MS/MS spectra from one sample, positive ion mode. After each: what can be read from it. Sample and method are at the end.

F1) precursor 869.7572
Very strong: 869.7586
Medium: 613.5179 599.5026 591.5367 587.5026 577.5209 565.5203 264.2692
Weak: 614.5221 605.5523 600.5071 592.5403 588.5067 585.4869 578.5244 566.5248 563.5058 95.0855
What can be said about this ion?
Ion C54H102NaO6+, likely [M+Na]+ of C54H102O6; structure open. Class: Glycerolipids. Confidence 0.94. Retention time: 28.5 min.
Peak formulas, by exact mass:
  m/z 95.0855 C7H11+
  m/z 563.5058 C36H67O4+
  m/z 577.5209 C37H69O4+
  m/z 585.4869 C36H66NaO4+
  m/z 591.5367 C38H71O4+
  m/z 599.5026 C37H68NaO4+
  m/z 613.5179 C38H70NaO4+
  m/z 869.7586 C54H102NaO6+ precursor

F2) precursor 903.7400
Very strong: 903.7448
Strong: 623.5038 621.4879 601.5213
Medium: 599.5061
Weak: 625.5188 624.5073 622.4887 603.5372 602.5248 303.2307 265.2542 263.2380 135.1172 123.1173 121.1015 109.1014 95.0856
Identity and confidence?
Ion C57H100NaO6+, likely [M+Na]+ of C57H100O6; structure open. Class: Glycerolipids. Confidence 0.95. Retention time: 27.3 min.
Peak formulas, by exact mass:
  m/z 95.0856 C7H11+
  m/z 109.1014 C8H13+
  m/z 121.1015 C9H13+
  m/z 123.1173 C9H15+
  m/z 135.1172 C10H15+
  m/z 263.2380 C18H31O+
  m/z 265.2542 C18H33O+
  m/z 303.2307 C18H32NaO2+
  m/z 599.5061 C39H67O4+
  m/z 601.5213 C39H69O4+
  m/z 603.5372 C39H71O4+
  m/z 903.7448 C57H100NaO6+ precursor

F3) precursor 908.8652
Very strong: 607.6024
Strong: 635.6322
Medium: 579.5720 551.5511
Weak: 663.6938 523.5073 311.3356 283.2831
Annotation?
Ion formula probably C57H114NO6+. Retention time: 30.3 min.
Peak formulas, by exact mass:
  m/z 579.5720 C38H75O3+
  m/z 607.6024 C40H79O3+
  m/z 635.6322 C42H83O3+

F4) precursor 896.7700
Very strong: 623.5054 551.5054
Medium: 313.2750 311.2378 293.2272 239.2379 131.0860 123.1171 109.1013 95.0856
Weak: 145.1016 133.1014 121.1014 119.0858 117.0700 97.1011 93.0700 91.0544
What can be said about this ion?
Level 3: TG 54:6 | C57H98O6 | [M+NH4]+. Retention time: 27.4 min.
Peak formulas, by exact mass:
  m/z 95.0856 C7H11+
  m/z 109.1013 C8H13+
  m/z 123.1171 C9H15+
  m/z 131.0860 C10H11+
  m/z 239.2379 C16H31O+
  m/z 293.2272 C22H29+
  m/z 311.2378 C22H31O+
  m/z 313.2750 C19H37O3+
  m/z 551.5054 C35H67O4+
  m/z 623.5054 C41H67O4+

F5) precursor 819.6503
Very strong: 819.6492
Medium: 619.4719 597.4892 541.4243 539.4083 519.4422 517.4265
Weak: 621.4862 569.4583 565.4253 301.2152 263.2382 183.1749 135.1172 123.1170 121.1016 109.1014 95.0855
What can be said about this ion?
Ion C51H88NaO6+, likely [M+Na]+ of C51H88O6; structure open. Class: Glycerolipids. Confidence 0.93. Retention time: 25.8 min.
Peak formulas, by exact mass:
  m/z 95.0855 C7H11+
  m/z 109.1014 C8H13+
  m/z 121.1016 C9H13+
  m/z 123.1170 C9H15+
  m/z 135.1172 C10H15+
  m/z 183.1749 C12H23O+
  m/z 263.2382 C18H31O+
  m/z 301.2152 C18H30NaO2+
  m/z 517.4265 C33H57O4+
  m/z 519.4422 C33H59O4+
  m/z 569.4583 C37H61O4+
  m/z 619.4719 C39H64NaO4+
  m/z 819.6492 C51H88NaO6+ precursor

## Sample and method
Instrument: LTQ Velos ETD
Preparation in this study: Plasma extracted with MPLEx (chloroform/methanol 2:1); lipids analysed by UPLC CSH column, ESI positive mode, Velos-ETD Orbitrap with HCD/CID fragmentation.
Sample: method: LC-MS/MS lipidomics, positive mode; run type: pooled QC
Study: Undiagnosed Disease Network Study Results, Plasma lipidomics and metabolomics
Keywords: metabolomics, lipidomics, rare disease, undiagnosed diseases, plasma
